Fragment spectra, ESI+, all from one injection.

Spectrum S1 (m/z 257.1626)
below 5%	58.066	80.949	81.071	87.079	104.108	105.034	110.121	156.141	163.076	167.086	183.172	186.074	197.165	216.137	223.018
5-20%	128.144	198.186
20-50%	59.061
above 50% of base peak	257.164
C14H22N2NaO+; most likely C14H22N2O as [M+Na]+. No structure assigned. Another ion of the same compound would help confirm this. Estimated probability 0.92. It comes off at 0.9 min.
Assigned peaks: 58.066 C3H8N+ (C11H14NNaO lost); 59.061 C2H7N2+ (C12H15NaO lost); 81.071 C6H9+ (C8H13N2NaO lost); 104.108 C5H14NO+ (C9H8NNa lost); 105.034 C7H5O+ (C7H17N2Na lost); 128.144 C8H18N+ (C6H4NNaO lost); 216.137 C12H19NNaO+ (C2H3N lost); 257.164 C14H22N2NaO+ (precursor)

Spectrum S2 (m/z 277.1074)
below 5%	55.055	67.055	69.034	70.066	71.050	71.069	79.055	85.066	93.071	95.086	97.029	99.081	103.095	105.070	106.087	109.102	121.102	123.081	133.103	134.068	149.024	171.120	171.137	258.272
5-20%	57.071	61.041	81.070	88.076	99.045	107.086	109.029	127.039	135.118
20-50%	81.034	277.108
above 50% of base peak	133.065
Composition C15H17O5+; not identified further. Estimated probability 1.00. It comes off at 1.0 min.
Assigned peaks: 57.071 C4H9+; 69.034 C4H5O+; 71.050 C4H7O+; 81.034 C5H5O+ (C10H12O4 lost); 81.070 C6H9+ (C9H8O5 lost); 85.066 C5H9O+ (C10H8O4 lost); 93.071 C7H9+ (C8H8O5 lost); 99.045 C5H7O2+ (C10H10O3 lost); 107.086 C8H11+ (C7H6O5 lost); 109.029 C6H5O2+ (C9H12O3 lost); 127.039 C6H7O3+ (C9H10O2 lost); 133.065 C9H9O+ (C6H8O4 lost); 149.024 C8H5O3+ (C7H12O2 lost); 277.108 C15H17O5+ (precursor)

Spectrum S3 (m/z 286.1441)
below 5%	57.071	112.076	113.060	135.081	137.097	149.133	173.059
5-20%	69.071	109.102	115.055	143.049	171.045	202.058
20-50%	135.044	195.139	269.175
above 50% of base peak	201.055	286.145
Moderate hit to Piperine, O=C(C=CC=Cc1ccc2c(c1)OCO2)N1CCCCC1; C17H19NO3 as [M+H]+. The formula is firmer than the structure. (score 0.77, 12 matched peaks). It comes off at 1.0 min.
Assigned peaks: 69.071 C5H9+; 112.076 C6H10NO+ (C11H10O2 lost); 115.055 C9H7+ (C8H13NO3 lost); 135.044 C8H7O2+ (C9H13NO lost); 143.049 C10H7O+ (C7H13NO2 lost); 171.045 C11H7O2+ (C6H13NO lost); 201.055 C12H9O3+ (C5H11N lost); 286.145 C17H20NO3+ (precursor)

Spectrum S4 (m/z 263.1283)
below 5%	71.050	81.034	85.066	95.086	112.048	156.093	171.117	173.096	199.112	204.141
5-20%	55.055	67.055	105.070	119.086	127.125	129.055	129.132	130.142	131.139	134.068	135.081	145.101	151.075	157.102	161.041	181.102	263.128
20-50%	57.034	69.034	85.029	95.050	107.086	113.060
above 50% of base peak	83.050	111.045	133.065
Composition C15H19O4+; not identified further. Estimated probability 0.99. It comes off at 1.0 min.
Assigned peaks: 55.055 C4H7+; 57.034 C3H5O+; 67.055 C5H7+ (C10H12O4 lost); 69.034 C4H5O+ (C11H14O3 lost); 81.034 C5H5O+ (C10H14O3 lost); 83.050 C5H7O+ (C10H12O3 lost); 85.029 C4H5O2+ (C11H14O2 lost); 95.050 C6H7O+ (C9H12O3 lost); 105.070 C8H9+ (C7H10O4 lost); 107.086 C8H11+ (C7H8O4 lost); 111.045 C6H7O2+ (C9H12O2 lost); 113.060 C6H9O2+ (C9H10O2 lost); 119.086 C9H11+ (C6H8O4 lost); 129.055 C6H9O3+ (C9H10O lost); 133.065 C9H9O+ (C6H10O3 lost); 135.081 C9H11O+ (C6H8O3 lost); 145.101 C11H13+ (C4H6O4 lost); 151.075 C9H11O2+ (C6H8O2 lost); 157.102 C12H13+ (C3H6O4 lost); 181.102 C14H13+ (CH6O4 lost); 199.112 C14H15O+ (CH2O2 + H2O lost); 263.128 C15H19O4+ (precursor)

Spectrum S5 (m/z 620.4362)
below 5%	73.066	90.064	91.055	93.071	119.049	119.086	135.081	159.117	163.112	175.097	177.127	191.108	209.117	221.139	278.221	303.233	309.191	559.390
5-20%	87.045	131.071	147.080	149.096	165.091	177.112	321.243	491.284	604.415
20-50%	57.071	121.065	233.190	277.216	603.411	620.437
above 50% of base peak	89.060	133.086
C32H62NO10+; most likely C32H58O10 as [M+NH4]+. No structure assigned. Estimated probability 1.00. It comes off at 1.2 min.
Possible structures for C32H58O10 [M+NH4]+ (probability): Igepal CA, CC(C)(C)CC(C)(C)c1ccc(OCCOCCOCCOCCOCCOCCOCCOCCOCCO)cc1 0.48; CCCCCCCCc1ccc(OCCOCCOCCOCCOCCOCCOCCOCCOCCO)cc1 0.10; not listed 0.42
Assigned peaks: 57.071 C4H9+; 87.045 C4H7O2+; 89.060 C4H9O2+; 93.071 C7H9+; 121.065 C8H9O+; 131.071 C6H11O3+; 133.086 C6H13O3+; 147.080 C10H11O+; 149.096 C10H13O+; 165.091 C10H13O2+; 177.112 C8H17O4+; 233.190 C16H25O+; 620.437 C32H62NO10+ (precursor)

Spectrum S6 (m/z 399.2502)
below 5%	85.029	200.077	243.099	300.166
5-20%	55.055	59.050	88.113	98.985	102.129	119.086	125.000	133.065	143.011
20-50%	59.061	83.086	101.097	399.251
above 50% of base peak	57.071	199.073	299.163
Tri(butoxyethyl)phosphate, CCCCOCCOP(=O)(OCCOCCCC)OCCOCCCC; C18H39O7P, [M+H]+. No standard was run. Likely class: Organic phosphoric acids and derivatives. Estimated probability 0.95. It comes off at 1.2 min.
Possible structures for C18H39O7P [M+H]+ (probability): Tri(butoxyethyl)phosphate, CCCCOCCOP(=O)(OCCOCCCC)OCCOCCCC 0.95; not listed 0.05
Assigned peaks: 55.055 C4H7+; 57.071 C4H9+; 59.050 C3H7O+; 83.086 C6H11+; 98.985 H4O4P+; 101.097 C6H13O+; 119.086 C9H11+; 125.000 C2H6O4P+; 133.065 C9H9O+; 143.011 C2H8O5P+; 199.073 C6H16O5P+; 299.163 C12H28O6P+ (C6H12O lost); 399.251 C18H40O7P+ (precursor)

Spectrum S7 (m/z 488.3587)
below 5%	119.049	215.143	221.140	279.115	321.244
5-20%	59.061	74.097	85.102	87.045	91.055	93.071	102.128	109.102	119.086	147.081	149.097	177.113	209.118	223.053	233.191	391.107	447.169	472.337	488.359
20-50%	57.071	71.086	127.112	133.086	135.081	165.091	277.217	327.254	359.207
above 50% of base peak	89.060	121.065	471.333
Composition C26H50NO7+; not identified further. Likely class: Benzene and substituted derivatives. Estimated probability 1.00. It comes off at 1.4 min.
Assigned peaks: 57.071 C4H9+; 71.086 C5H11+; 85.102 C6H13+; 87.045 C4H7O2+; 91.055 C7H7+; 93.071 C7H9+; 109.102 C8H13+; 119.049 C8H7O+; 119.086 C9H11+; 121.065 C8H9O+; 127.112 C8H15O+; 135.081 C9H11O+; 147.081 C10H11O+; 149.097 C10H13O+; 165.091 C10H13O2+; 209.118 C12H17O3+; 215.143 C15H19O+; 233.191 C16H25O+; 327.254 C19H35O4+ (C7H15NO3 lost); 359.207 C18H31O7+ (C8H19N lost); 471.333 C26H47O7+ (NH3 lost); 488.359 C26H50NO7+ (precursor)

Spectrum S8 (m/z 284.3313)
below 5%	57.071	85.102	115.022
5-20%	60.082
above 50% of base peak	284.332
C19H42N+; most likely C19H42N as [M]+. No structure assigned. Likely class: Organonitrogen compounds. Estimated probability 0.99. It comes off at 1.6 min.
Possible structures for C19H42N [M]+ (probability): cetrimonium, CCCCCCCCCCCCCCCC[N+](C)(C)C 0.17; not listed 0.83
Assigned peaks: 57.071 C4H9+; 60.082 C3H10N+; 85.102 C6H13+ (C13H29N lost); 284.332 C19H42N+ (precursor)

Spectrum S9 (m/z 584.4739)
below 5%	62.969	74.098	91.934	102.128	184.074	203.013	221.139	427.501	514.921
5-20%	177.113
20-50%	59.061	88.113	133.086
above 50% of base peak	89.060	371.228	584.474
Composition C30H66NO9+; not identified further. Likely class: Organooxygen compounds. Estimated probability 0.97. It comes off at 1.6 min.
Assigned peaks: 89.060 C4H9O2+; 133.086 C6H13O3+; 177.113 C8H17O4+; 371.228 C16H35O9+; 584.474 C30H66NO9+ (precursor)

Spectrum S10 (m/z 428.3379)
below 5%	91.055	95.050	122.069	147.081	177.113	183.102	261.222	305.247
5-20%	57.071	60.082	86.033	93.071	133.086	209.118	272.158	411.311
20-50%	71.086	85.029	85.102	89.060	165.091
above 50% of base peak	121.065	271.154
CAR 17:1;O, C24H45NO5, [M+H]+; acylcarnitine by its class-specific fragments. It comes off at 1.7 min.
Assigned peaks: 57.071 C4H9+; 60.082 C3H10N+; 71.086 C5H11+; 85.029 C4H5O2+; 85.102 C6H13+; 93.071 C7H9+; 121.065 C8H9O+; 147.081 C10H11O+; 165.091 C10H13O2+; 209.118 C12H17O3+; 411.311 C24H43O5+ (NH3 lost)

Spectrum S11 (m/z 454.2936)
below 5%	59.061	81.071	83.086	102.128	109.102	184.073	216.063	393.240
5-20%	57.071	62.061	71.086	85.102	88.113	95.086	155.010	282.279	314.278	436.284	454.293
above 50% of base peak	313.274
Level 3: LPE 16:0 | C21H44NO7P | [M+H]+. Branching and the place of the chain on the backbone are not determined. It comes off at 1.8 min.
Assigned peaks: 57.071 C4H9+; 62.061 C2H8NO+; 71.086 C5H11+; 85.102 C6H13+; 88.113 C5H14N+; 95.086 C7H11+; 109.102 C8H13+; 436.284 C21H43NO6P+ (H2O lost); 454.293 C21H45NO7P+ (precursor)

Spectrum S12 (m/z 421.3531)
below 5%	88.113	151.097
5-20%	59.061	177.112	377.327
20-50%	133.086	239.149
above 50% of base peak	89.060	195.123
C23H49O6+; most likely C23H48O6 as [M+H]+. No structure assigned. Likely class: Organooxygen compounds. Estimated probability 0.96. It comes off at 2.0 min.
Possible structures for C23H48O6 [M+H]+ (probability): 2-[2-[2-[2-(2-tridecoxyethoxy)ethoxy]ethoxy]ethoxy]ethanol, CCCCCCCCCCCCCOCCOCCOCCOCCOCCO 0.16; CCCCCCCCCCCC(C)OCCOCCOCCOCCOCCO (in silico) 0.08; not listed 0.76
Assigned peaks: 195.123 C8H19O5+; 239.149 C10H23O6+ (C13H26 lost)

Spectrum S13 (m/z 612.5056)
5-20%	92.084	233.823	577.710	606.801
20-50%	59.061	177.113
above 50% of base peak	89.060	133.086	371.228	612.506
C32H70NO9+; most likely C32H66O9 as [M+NH4]+. No structure assigned. Estimated probability 0.92. It comes off at 2.1 min.
Possible structures for C32H66O9 [M+NH4]+ (probability): CCCCCCCCCCCCCCCCOCCOCCOCCOCCOCCOCCOCCOCCO 0.49; CCCCCCCCCCCCCCC(C)OCCOCCOCCOCCOCCOCCOCCOCCO (in silico) 0.03; not listed 0.48
Assigned peaks: 371.228 C16H35O9+; 612.506 C32H70NO9+ (precursor)

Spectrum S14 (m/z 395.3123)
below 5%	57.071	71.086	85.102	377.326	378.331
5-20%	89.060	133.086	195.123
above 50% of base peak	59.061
Composition C19H43N2O6+; not identified further. Another ion of the same compound would help confirm this. Estimated probability 0.95. It comes off at 2.2 min.
Assigned peaks: 59.061 C2H7N2+; 89.060 C4H9O2+; 133.086 C6H13O3+; 195.123 C8H19O5+

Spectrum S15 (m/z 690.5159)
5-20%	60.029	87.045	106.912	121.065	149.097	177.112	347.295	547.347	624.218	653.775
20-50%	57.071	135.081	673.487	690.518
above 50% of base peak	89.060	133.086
C37H72NO10+; most likely C37H68O10 as [M+NH4]+. No structure assigned. Likely class: Phenol ethers. Estimated probability 0.96. It comes off at 2.2 min.
Possible structures for C37H68O10 [M+NH4]+ (probability): CCCCCCCCCCCCCc1ccc(OCCOCCOCCOCCOCCOCCOCCOCCOCCO)cc1 (in silico) 0.14; not listed 0.86
Assigned peaks: 57.071 C4H9+; 87.045 C4H7O2+; 121.065 C8H9O+; 135.081 C9H11O+; 149.097 C10H13O+; 347.295 C23H39O2+; 690.518 C37H72NO10+ (precursor)

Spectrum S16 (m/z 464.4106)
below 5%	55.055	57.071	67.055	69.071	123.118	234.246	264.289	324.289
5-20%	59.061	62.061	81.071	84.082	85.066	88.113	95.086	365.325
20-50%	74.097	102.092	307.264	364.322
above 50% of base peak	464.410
Level 4: C29H53NO3 | [M+H]+. It comes off at 2.3 min.
Assigned peaks: 55.055 C4H7+; 62.061 C2H8NO+; 67.055 C5H7+; 69.071 C5H9+; 74.097 C4H12N+; 81.071 C6H9+; 84.082 C5H10N+; 85.066 C5H9O+; 88.113 C5H14N+; 95.086 C7H11+; 102.092 C5H12NO+; 123.118 C9H15+; 307.264 C20H35O2+ (C9H19NO lost); 364.322 C23H42NO2+ (C6H12O lost); 464.410 C29H54NO3+ (precursor)

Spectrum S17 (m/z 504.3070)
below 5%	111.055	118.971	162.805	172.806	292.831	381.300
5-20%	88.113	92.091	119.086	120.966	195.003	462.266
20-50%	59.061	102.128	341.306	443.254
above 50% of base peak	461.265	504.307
C23H48NO7P, [M+Na]+: LPE 18:0 or an isomer (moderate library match). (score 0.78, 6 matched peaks). It comes off at 2.5 min.
Assigned peaks: 195.003 C3H9NaO6P+; 341.306 C21H41O3+ (C2H7NNaO4P lost); 381.300 C21H42NaO4+ (C2H6NO3P lost); 443.254 C21H41NaO6P+ (C2H7NO lost); 461.265 C21H43NaO7P+ (C2H5N lost); 504.307 C23H48NNaO7P+ (precursor)

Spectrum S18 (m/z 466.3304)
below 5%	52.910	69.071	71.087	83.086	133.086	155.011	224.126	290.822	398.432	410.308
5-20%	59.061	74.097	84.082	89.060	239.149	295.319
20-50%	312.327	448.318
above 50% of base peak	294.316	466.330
C23H49NO6P+; most likely C23H48NO6P as [M+H]+. No structure assigned. Likely class: Glycerophospholipids. Estimated probability 0.92. It comes off at 2.9 min.
Assigned peaks: 74.097 C4H12N+; 84.082 C5H10N+; 155.011 C3H8O5P+; 294.316 C20H40N+ (C3H9O6P lost); 312.327 C20H42NO+ (C3H7O5P lost); 466.330 C23H49NO6P+ (precursor)

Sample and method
Organism or sample type: Homo sapiens
Method: positive mode (ESI+)
Material: plasma
Extract: chloroform/methanol (2:1)
Dataset: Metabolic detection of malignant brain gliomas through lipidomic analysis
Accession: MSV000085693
